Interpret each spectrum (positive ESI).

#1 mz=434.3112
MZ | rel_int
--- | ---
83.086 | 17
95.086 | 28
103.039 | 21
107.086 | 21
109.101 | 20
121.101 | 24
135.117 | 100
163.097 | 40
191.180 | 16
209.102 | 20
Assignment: Likely formula C22H40O7 ([M+NH4]+, ion C22H44NO7+). RT 18.9 min.
Peak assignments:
83.086: C6H11+
95.086: C7H11+
103.039: C4H7O3+
107.086: C8H11+
109.101: C8H13+
121.101: C9H13+
135.117: C10H15+
163.097: C7H15O4+
191.180: C14H23+
209.102: C8H17O6+

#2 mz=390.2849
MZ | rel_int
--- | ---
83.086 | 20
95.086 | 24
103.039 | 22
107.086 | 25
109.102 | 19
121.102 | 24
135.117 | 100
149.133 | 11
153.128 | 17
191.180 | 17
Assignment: Likely formula C20H36O6 ([M+NH4]+, ion C20H40NO6+). RT 18.9 min.
Peak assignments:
83.086: C6H11+
95.086: C7H11+
103.039: C4H7O3+
107.086: C8H11+
109.102: C8H13+
121.102: C9H13+
135.117: C10H15+
149.133: C11H17+
153.128: C10H17O+
191.180: C14H23+ (C6H17NO6 lost)

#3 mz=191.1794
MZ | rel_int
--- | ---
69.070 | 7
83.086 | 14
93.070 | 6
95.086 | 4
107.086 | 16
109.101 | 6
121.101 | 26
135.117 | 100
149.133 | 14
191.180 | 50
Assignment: Ion formula C14H23+; adduct and structure open. RT 18.9 min.
Structure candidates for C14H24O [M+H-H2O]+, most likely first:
0.08 CC(C)=CC1(O)C2(C)CCC(C2)C1(C)C
0.04 2-methyl-4-(2,6,6-trimethylcyclohexen-1-yl)but-3-en-2-ol, CC1=C(C=CC(C)(C)O)C(C)(C)CCC1
0.03 1,2,3,3,5,6-hexamethylbicyclo[2.2.2]oct-5-en-2-ol, CC1=C(C)C2(C)CCC1C(C)(C)C2(C)O
0.85 none of these
Peak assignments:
69.070: C5H9+ (C9H14 lost)
83.086: C6H11+ (C8H12 lost)
93.070: C7H9+ (C7H14 lost)
107.086: C8H11+ (C6H12 lost)
109.101: C8H13+ (C6H10 lost)
121.101: C9H13+ (C5H10 lost)
135.117: C10H15+ (C4H8 lost)
149.133: C11H17+ (C3H6 lost)
191.180: C14H23+ (precursor)

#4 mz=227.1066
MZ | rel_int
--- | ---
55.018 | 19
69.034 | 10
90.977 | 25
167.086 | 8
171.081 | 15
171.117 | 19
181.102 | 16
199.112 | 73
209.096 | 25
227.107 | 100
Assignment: Ion formula C15H15O2+; adduct and structure open. RT 19.0 min.
Peak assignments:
55.018: C3H3O+ (C12H12O lost)
69.034: C4H5O+ (C11H10O lost)
167.086: C13H11+ (C2H4O2 lost)
171.081: C12H11O+ (C3H4O lost)
171.117: C13H15+ (C2O2 lost)
181.102: C14H13+ (CH2O2 lost)
199.112: C14H15O+ (CO lost)
209.096: C15H13O+ (H2O lost)
227.107: C15H15O2+ (precursor)

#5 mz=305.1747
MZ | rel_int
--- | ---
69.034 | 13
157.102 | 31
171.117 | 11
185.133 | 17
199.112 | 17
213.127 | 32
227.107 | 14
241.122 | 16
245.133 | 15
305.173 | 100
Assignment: Ion formula C18H25O4+; adduct and structure open. RT 19.0 min.
Peak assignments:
69.034: C4H5O+
157.102: C12H13+ (C6H12O4 lost)
171.117: C13H15+ (C5H10O4 lost)
185.133: C14H17+ (C4H8O4 lost)
199.112: C14H15O+ (C4H10O3 lost)
213.127: C15H17O+ (C3H8O3 lost)
227.107: C15H15O2+ (C3H10O2 lost)
241.122: C16H17O2+ (C2H8O2 lost)
305.173: C18H25O4+ (precursor)

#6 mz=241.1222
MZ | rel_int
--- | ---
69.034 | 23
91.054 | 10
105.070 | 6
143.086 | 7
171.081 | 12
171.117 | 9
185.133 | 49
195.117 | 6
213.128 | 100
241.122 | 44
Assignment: Ion formula C16H17O2+; adduct and structure open. RT 19.0 min.
Peak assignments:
69.034: C4H5O+ (C12H12O lost)
91.054: C7H7+ (C9H10O2 lost)
105.070: C8H9+ (C8H8O2 lost)
143.086: C11H11+ (C5H6O2 lost)
171.081: C12H11O+ (C4H6O lost)
171.117: C13H15+ (C3H2O2 lost)
185.133: C14H17+ (C2O2 lost)
195.117: C15H15+ (CH2O2 lost)
213.128: C15H17O+ (CO lost)
241.122: C16H17O2+ (precursor)

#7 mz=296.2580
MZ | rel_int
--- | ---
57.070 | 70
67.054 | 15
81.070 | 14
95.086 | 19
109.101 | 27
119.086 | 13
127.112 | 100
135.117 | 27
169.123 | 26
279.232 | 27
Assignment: Ion formula C18H34NO2+; adduct and structure open. RT 19.3 min.
Peak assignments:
57.070: C4H9+
67.054: C5H7+
81.070: C6H9+
95.086: C7H11+
109.101: C8H13+ (C10H21NO2 lost)
119.086: C9H11+ (C9H23NO2 lost)
127.112: C8H15O+ (C10H19NO lost)
135.117: C10H15+ (C8H19NO2 lost)
169.123: C10H17O2+ (C8H17N lost)
279.232: C18H31O2+ (NH3 lost)

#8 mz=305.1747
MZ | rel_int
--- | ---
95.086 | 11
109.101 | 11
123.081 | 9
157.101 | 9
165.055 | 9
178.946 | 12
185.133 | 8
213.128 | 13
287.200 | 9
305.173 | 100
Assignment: Ion formula C18H25O4+; adduct and structure open. RT 19.3 min.
Structure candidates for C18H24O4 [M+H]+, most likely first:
0.17 COC(=O)C(C(=O)OC)=C1C=C2C=C(C)CCC2C(C)(C)C1
0.04 COC(=O)C1=C(C)C23CC4CC(CC(C4)C2C1C(=O)OC)C3
0.79 none of these
Peak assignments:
95.086: C7H11+
109.101: C8H13+ (C10H12O4 lost)
123.081: C8H11O+ (C10H14O3 lost)
157.101: C12H13+ (C6H12O4 lost)
165.055: C9H9O3+ (C9H16O lost)
185.133: C14H17+ (C4H8O4 lost)
213.128: C15H17O+ (C3H8O3 lost)
305.173: C18H25O4+ (precursor)

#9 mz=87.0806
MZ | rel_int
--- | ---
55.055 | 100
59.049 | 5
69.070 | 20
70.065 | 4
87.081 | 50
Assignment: Likely formula C5H10O ([M+H]+, ion C5H11O+). Class: Organooxygen compounds. RT 19.4 min.
Structure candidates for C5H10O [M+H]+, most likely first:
0.06 Pentanal, CCCCC=O
0.05 2-Pentanone, CCCC(C)=O
0.05 Isovaleraldehyde, CC(C)CC=O
0.84 none of these
Peak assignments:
55.055: C4H7+ (CH4O lost)
59.049: C3H7O+ (C2H4 lost)
69.070: C5H9+ (H2O lost)
87.081: C5H11O+ (precursor)

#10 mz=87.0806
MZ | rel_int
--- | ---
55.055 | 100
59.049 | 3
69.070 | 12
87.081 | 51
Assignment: Likely formula C5H10O ([M+H]+, ion C5H11O+). Class: Organooxygen compounds. RT 19.8 min.
Structure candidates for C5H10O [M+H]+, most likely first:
0.06 Pentanal, CCCCC=O
0.05 2-Pentanone, CCCC(C)=O
0.05 Isovaleraldehyde, CC(C)CC=O
0.84 none of these
Peak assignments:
55.055: C4H7+ (CH4O lost)
69.070: C5H9+ (H2O lost)
87.081: C5H11O+ (precursor)

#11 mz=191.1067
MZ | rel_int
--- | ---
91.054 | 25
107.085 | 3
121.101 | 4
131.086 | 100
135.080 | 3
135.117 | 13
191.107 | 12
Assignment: Ion formula C12H15O2+; adduct and structure open. RT 20.0 min.
Peak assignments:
91.054: C7H7+ (C5H8O2 lost)
131.086: C10H11+ (C2H4O2 lost)
135.117: C10H15+ (C2O2 lost)
191.107: C12H15O2+ (precursor)

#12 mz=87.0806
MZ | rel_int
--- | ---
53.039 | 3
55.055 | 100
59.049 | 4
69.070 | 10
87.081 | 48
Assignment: Likely formula C5H10O ([M+H]+, ion C5H11O+). Class: Organooxygen compounds. RT 20.0 min.
Structure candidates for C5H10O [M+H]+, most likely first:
0.06 Pentanal, CCCCC=O
0.05 2-Pentanone, CCCC(C)=O
0.05 Isovaleraldehyde, CC(C)CC=O
0.84 none of these
Peak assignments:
55.055: C4H7+ (CH4O lost)
69.070: C5H9+ (H2O lost)
87.081: C5H11O+ (precursor)

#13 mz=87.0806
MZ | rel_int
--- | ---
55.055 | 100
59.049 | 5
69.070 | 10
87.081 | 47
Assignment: Likely formula C5H10O ([M+H]+, ion C5H11O+). Class: Organooxygen compounds. RT 20.3 min.
Structure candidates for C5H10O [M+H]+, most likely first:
0.06 Pentanal, CCCCC=O
0.05 2-Pentanone, CCCC(C)=O
0.05 Isovaleraldehyde, CC(C)CC=O
0.84 none of these
Peak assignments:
55.055: C4H7+ (CH4O lost)
59.049: C3H7O+ (C2H4 lost)
69.070: C5H9+ (H2O lost)
87.081: C5H11O+ (precursor)

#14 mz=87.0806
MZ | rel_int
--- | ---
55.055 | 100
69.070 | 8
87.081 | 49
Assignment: Likely formula C5H10O ([M+H]+, ion C5H11O+). Class: Organooxygen compounds. RT 20.5 min.
Structure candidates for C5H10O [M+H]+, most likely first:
0.06 Pentanal, CCCCC=O
0.05 2-Pentanone, CCCC(C)=O
0.05 Isovaleraldehyde, CC(C)CC=O
0.84 none of these
Peak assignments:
55.055: C4H7+ (CH4O lost)
69.070: C5H9+ (H2O lost)
87.081: C5H11O+ (precursor)

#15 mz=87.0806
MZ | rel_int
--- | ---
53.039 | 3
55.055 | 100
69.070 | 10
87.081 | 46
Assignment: Likely formula C5H10O ([M+H]+, ion C5H11O+). Class: Organooxygen compounds. RT 20.7 min.
Structure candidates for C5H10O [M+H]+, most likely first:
0.06 Pentanal, CCCCC=O
0.05 2-Pentanone, CCCC(C)=O
0.05 Isovaleraldehyde, CC(C)CC=O
0.84 none of these
Peak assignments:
55.055: C4H7+ (CH4O lost)
69.070: C5H9+ (H2O lost)
87.081: C5H11O+ (precursor)

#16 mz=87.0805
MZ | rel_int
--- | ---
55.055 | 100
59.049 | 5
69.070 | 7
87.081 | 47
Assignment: Likely formula C5H10O ([M+H]+, ion C5H11O+). Class: Organooxygen compounds. RT 20.9 min.
Structure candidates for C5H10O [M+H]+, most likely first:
0.06 Pentanal, CCCCC=O
0.05 2-Pentanone, CCCC(C)=O
0.05 Isovaleraldehyde, CC(C)CC=O
0.84 none of these
Peak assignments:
55.055: C4H7+ (CH4O lost)
59.049: C3H7O+ (C2H4 lost)
69.070: C5H9+ (H2O lost)
87.081: C5H11O+ (precursor)

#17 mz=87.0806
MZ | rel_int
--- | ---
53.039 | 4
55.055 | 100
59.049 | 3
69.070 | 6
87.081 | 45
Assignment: Likely formula C5H10O ([M+H]+, ion C5H11O+). Class: Organooxygen compounds. RT 21.1 min.
Structure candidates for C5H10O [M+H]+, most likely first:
0.06 Pentanal, CCCCC=O
0.05 2-Pentanone, CCCC(C)=O
0.05 Isovaleraldehyde, CC(C)CC=O
0.84 none of these
Peak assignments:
53.039: C4H5+ (CH6O lost)
55.055: C4H7+ (CH4O lost)
69.070: C5H9+ (H2O lost)
87.081: C5H11O+ (precursor)

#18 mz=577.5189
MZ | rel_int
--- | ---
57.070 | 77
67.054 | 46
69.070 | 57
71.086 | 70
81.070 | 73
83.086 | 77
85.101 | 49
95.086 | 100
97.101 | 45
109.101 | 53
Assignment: Ion formula C37H69O4+; adduct and structure open. Class: Glycerolipids. RT 21.1 min.
Peak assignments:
57.070: C4H9+
67.054: C5H7+
69.070: C5H9+
71.086: C5H11+
81.070: C6H9+
83.086: C6H11+
85.101: C6H13+
95.086: C7H11+
97.101: C7H13+
109.101: C8H13+

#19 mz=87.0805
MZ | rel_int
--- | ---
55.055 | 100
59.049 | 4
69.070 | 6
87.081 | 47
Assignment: Likely formula C5H10O ([M+H]+, ion C5H11O+). Class: Organooxygen compounds. RT 21.2 min.
Structure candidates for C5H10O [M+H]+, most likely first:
0.06 Pentanal, CCCCC=O
0.05 2-Pentanone, CCCC(C)=O
0.05 Isovaleraldehyde, CC(C)CC=O
0.84 none of these
Peak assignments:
55.055: C4H7+ (CH4O lost)
59.049: C3H7O+ (C2H4 lost)
69.070: C5H9+ (H2O lost)
87.081: C5H11O+ (precursor)

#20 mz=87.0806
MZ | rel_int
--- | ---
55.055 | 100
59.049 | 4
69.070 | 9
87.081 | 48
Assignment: Likely formula C5H10O ([M+H]+, ion C5H11O+). Class: Organooxygen compounds. RT 21.4 min.
Structure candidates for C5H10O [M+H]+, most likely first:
0.06 Pentanal, CCCCC=O
0.05 2-Pentanone, CCCC(C)=O
0.05 Isovaleraldehyde, CC(C)CC=O
0.84 none of these
Peak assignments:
55.055: C4H7+ (CH4O lost)
69.070: C5H9+ (H2O lost)
87.081: C5H11O+ (precursor)

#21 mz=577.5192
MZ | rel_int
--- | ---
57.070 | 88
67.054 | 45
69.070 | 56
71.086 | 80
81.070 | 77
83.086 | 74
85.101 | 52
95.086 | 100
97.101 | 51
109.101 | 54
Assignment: Ion formula C37H69O4+; adduct and structure open. Class: Glycerolipids. RT 21.4 min.
Peak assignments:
57.070: C4H9+
67.054: C5H7+
69.070: C5H9+
71.086: C5H11+
81.070: C6H9+
83.086: C6H11+
85.101: C6H13+
95.086: C7H11+
97.101: C7H13+
109.101: C8H13+

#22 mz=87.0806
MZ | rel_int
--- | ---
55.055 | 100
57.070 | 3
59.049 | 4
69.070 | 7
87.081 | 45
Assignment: Likely formula C5H10O ([M+H]+, ion C5H11O+). Class: Organooxygen compounds. RT 21.6 min.
Structure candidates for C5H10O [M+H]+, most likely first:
0.06 Pentanal, CCCCC=O
0.05 2-Pentanone, CCCC(C)=O
0.05 Isovaleraldehyde, CC(C)CC=O
0.84 none of these
Peak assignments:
55.055: C4H7+ (CH4O lost)
69.070: C5H9+ (H2O lost)
87.081: C5H11O+ (precursor)

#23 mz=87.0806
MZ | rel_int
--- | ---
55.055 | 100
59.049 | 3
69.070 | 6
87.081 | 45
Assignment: Likely formula C5H10O ([M+H]+, ion C5H11O+). Class: Organooxygen compounds. RT 21.8 min.
Structure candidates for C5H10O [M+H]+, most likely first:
0.06 Pentanal, CCCCC=O
0.05 2-Pentanone, CCCC(C)=O
0.05 Isovaleraldehyde, CC(C)CC=O
0.84 none of these
Peak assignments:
55.055: C4H7+ (CH4O lost)
69.070: C5H9+ (H2O lost)
87.081: C5H11O+ (precursor)

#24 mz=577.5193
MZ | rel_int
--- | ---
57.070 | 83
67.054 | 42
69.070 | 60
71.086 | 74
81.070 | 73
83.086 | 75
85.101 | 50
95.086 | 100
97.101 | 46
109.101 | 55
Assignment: Ion formula C37H69O4+; adduct and structure open. Class: Glycerolipids. RT 21.8 min.
Peak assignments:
57.070: C4H9+
67.054: C5H7+
69.070: C5H9+
71.086: C5H11+
81.070: C6H9+
83.086: C6H11+
85.101: C6H13+
95.086: C7H11+
97.101: C7H13+
109.101: C8H13+

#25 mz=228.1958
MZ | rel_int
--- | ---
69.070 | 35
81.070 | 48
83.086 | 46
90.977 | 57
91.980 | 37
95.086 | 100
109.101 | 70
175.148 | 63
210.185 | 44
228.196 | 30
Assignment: Likely formula C13H25NO2 ([M+H]+, ion C13H26NO2+). RT 21.9 min.
Peak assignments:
69.070: C5H9+ (C8H17NO2 lost)
81.070: C6H9+ (C7H17NO2 lost)
83.086: C6H11+ (C7H15NO2 lost)
95.086: C7H11+ (C6H15NO2 lost)
109.101: C8H13+ (C5H13NO2 lost)
175.148: C13H19+ (2 H2O + NH3 lost)
210.185: C13H24NO+ (H2O lost)
228.196: C13H26NO2+ (precursor)

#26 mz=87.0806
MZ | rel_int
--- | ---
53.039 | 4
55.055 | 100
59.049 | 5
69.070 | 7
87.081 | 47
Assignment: Likely formula C5H10O ([M+H]+, ion C5H11O+). Class: Organooxygen compounds. RT 22.0 min.
Structure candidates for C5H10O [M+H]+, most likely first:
0.06 Pentanal, CCCCC=O
0.05 2-Pentanone, CCCC(C)=O
0.05 Isovaleraldehyde, CC(C)CC=O
0.84 none of these
Peak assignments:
55.055: C4H7+ (CH4O lost)
59.049: C3H7O+ (C2H4 lost)
69.070: C5H9+ (H2O lost)
87.081: C5H11O+ (precursor)

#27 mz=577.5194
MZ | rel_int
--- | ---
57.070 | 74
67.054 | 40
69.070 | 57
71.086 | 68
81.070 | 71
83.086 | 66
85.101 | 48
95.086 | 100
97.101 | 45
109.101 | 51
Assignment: Ion formula C37H69O4+; adduct and structure open. Class: Glycerolipids. RT 22.0 min.
Peak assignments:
57.070: C4H9+
67.054: C5H7+
69.070: C5H9+
71.086: C5H11+
81.070: C6H9+
83.086: C6H11+
85.101: C6H13+
95.086: C7H11+
97.101: C7H13+
109.101: C8H13+

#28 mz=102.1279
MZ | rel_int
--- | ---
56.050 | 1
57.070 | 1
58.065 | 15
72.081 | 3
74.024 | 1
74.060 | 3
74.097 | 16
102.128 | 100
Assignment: Ion formula C6H16N+; adduct and structure open. Class: Organonitrogen compounds. RT 22.1 min.
Peak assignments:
57.070: C4H9+ (C2H7N lost)
58.065: C3H8N+ (C3H8 lost)
72.081: C4H10N+ (C2H6 lost)
74.097: C4H12N+ (C2H4 lost)
102.128: C6H16N+ (precursor)

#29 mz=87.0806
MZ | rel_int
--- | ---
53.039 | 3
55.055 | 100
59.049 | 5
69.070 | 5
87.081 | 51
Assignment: Likely formula C5H10O ([M+H]+, ion C5H11O+). Class: Organooxygen compounds. RT 22.1 min.
Structure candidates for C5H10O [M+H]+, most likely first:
0.06 Pentanal, CCCCC=O
0.05 2-Pentanone, CCCC(C)=O
0.05 Isovaleraldehyde, CC(C)CC=O
0.84 none of these
Peak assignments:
55.055: C4H7+ (CH4O lost)
59.049: C3H7O+ (C2H4 lost)
69.070: C5H9+ (H2O lost)
87.081: C5H11O+ (precursor)

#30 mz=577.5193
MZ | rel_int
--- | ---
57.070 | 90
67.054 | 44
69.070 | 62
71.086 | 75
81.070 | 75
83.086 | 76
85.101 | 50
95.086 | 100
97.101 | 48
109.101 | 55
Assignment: Ion formula C37H69O4+; adduct and structure open. Class: Glycerolipids. RT 22.2 min.
Peak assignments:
57.070: C4H9+
67.054: C5H7+
69.070: C5H9+
71.086: C5H11+
81.070: C6H9+
83.086: C6H11+
85.101: C6H13+
95.086: C7H11+
97.101: C7H13+
109.101: C8H13+

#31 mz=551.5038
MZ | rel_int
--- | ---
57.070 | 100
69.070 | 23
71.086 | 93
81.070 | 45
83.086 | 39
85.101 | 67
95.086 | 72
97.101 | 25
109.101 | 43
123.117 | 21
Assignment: Ion formula C35H67O4+; adduct and structure open. Class: Glycerolipids. RT 22.3 min.
Peak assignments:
57.070: C4H9+
69.070: C5H9+
71.086: C5H11+
81.070: C6H9+
83.086: C6H11+
85.101: C6H13+
95.086: C7H11+
97.101: C7H13+
109.101: C8H13+
123.117: C9H15+

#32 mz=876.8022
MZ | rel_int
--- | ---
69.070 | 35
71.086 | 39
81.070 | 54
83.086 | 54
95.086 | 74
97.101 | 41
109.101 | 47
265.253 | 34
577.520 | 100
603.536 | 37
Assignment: triacylglycerol; TG 52:2; C55H102O6; [M+NH4]+. RT 22.3 min.
Peak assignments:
69.070: C5H9+
71.086: C5H11+
81.070: C6H9+
83.086: C6H11+
95.086: C7H11+
97.101: C7H13+
109.101: C8H13+
265.253: C18H33O+
577.520: C37H69O4+
603.536: C39H71O4+

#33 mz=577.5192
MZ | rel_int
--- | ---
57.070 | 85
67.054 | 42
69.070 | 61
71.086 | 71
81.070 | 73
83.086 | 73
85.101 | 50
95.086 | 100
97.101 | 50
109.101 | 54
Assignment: Ion formula C37H69O4+; adduct and structure open. Class: Glycerolipids. RT 22.3 min.
Peak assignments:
57.070: C4H9+
67.054: C5H7+
69.070: C5H9+
71.086: C5H11+
81.070: C6H9+
83.086: C6H11+
85.101: C6H13+
95.086: C7H11+
97.101: C7H13+
109.101: C8H13+

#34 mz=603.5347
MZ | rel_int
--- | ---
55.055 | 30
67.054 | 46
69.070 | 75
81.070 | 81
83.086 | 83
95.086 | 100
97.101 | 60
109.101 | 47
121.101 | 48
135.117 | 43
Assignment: Ion formula C39H71O4+; adduct and structure open. Class: Glycerolipids. RT 22.4 min.
Peak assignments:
55.055: C4H7+
67.054: C5H7+
69.070: C5H9+
81.070: C6H9+
83.086: C6H11+
95.086: C7H11+
97.101: C7H13+
109.101: C8H13+
121.101: C9H13+
135.117: C10H15+

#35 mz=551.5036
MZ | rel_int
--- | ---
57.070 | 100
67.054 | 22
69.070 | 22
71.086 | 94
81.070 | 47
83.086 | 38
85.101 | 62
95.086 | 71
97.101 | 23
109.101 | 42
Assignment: Ion formula C35H67O4+; adduct and structure open. Class: Glycerolipids. RT 22.5 min.
Peak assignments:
57.070: C4H9+
67.054: C5H7+
69.070: C5H9+
71.086: C5H11+
81.070: C6H9+
83.086: C6H11+
85.101: C6H13+
95.086: C7H11+
97.101: C7H13+
109.101: C8H13+

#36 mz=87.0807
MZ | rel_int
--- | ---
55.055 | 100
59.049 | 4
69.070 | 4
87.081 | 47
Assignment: Likely formula C5H10O ([M+H]+, ion C5H11O+). Class: Organooxygen compounds. RT 22.5 min.
Structure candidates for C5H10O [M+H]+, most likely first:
0.06 Pentanal, CCCCC=O
0.05 2-Pentanone, CCCC(C)=O
0.05 Isovaleraldehyde, CC(C)CC=O
0.84 none of these
Peak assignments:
55.055: C4H7+ (CH4O lost)
69.070: C5H9+ (H2O lost)
87.081: C5H11O+ (precursor)

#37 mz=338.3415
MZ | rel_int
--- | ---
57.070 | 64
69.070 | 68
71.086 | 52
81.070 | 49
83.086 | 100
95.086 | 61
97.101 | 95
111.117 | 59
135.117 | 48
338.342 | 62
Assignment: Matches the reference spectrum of FA 22:1 amide: C22H43NO, ion [M+H]+. Class: fatty acid amide. RT 22.5 min.
Peak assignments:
57.070: C4H9+
69.070: C5H9+
71.086: C5H11+
81.070: C6H9+
83.086: C6H11+
95.086: C7H11+
97.101: C7H13+
111.117: C8H15+
135.117: C10H15+
338.342: C22H44NO+ (precursor)

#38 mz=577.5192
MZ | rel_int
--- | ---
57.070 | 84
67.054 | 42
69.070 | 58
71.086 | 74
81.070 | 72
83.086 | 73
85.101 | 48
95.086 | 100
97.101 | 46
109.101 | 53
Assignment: Ion formula C37H69O4+; adduct and structure open. Class: Glycerolipids. RT 22.5 min.
Peak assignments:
57.070: C4H9+
67.054: C5H7+
69.070: C5H9+
71.086: C5H11+
81.070: C6H9+
83.086: C6H11+
85.101: C6H13+
95.086: C7H11+
97.101: C7H13+
109.101: C8H13+

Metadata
Mass spectrometer: Q Exactive HF
Preparation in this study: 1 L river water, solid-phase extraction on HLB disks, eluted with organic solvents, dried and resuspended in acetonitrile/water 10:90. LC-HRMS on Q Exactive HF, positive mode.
Run details: setting: river, Luxembourg monitoring; material: river surface water; extract: solid-phase extraction (HLB disk), acetonitrile/water 10:90; method: LC-HRMS Q Exactive HF, positive mode
Study: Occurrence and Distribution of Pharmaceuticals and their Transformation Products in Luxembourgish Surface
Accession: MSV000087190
